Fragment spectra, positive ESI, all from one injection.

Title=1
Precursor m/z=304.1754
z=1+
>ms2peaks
57.0336 39 = C3H5O+
71.0490 40 = C4H7O+
85.0284 43 = C4H5O2+
97.0648 63 = C6H9O+
99.0439 100 = C5H7O2+
99.0803 36 = C6H11O+
111.0803 55 = C7H11O+
113.0594 69 = C6H9O2+
127.0750 41 = C7H11O2+
211.1327 41 = C12H19O3+ loss of C2H7NO3
$$$$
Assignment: Best ion formula, uncertain: C14H26NO6+. Confidence 0.82. Elutes at 1.8 min. Collision energy 32.

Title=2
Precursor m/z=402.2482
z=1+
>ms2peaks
95.0853 35 = C7H11+
97.0647 77 = C6H9O+
99.0439 100 = C5H7O2+
113.0596 42 = C6H9O2+
121.1008 36
123.0800 54
123.1166 39
157.0856 51 = C8H13O3+
325.2008 38 = C18H29O5+ loss of C2H7NO2
402.2521 35 = precursor
$$$$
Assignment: Best ion formula, uncertain: C20H36NO7+. Confidence 0.80. Elutes at 1.8 min. Collision energy 32.

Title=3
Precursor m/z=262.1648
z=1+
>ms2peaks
85.0647 29 = C5H9O+
97.0646 28 = C6H9O+
99.0802 34 = C6H11O+
101.0596 52 = C5H9O2+
109.0646 42 = C7H9O+
123.0802 28
127.0751 32 = C7H11O2+
167.1064 32 = C10H15O2+ loss of C2H9NO3
169.0856 100 = C9H13O3+ loss of C3H11NO2
227.1276 50 = C12H19O4+ loss of H2O + NH3
$$$$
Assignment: The ion is C12H24NO5+. Confidence 1.00. Elutes at 1.8 min. Collision energy 32.

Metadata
Source: Mus musculus
Acquired on: Thermo Q Exactive HF hybrid Orbitrap
Sample: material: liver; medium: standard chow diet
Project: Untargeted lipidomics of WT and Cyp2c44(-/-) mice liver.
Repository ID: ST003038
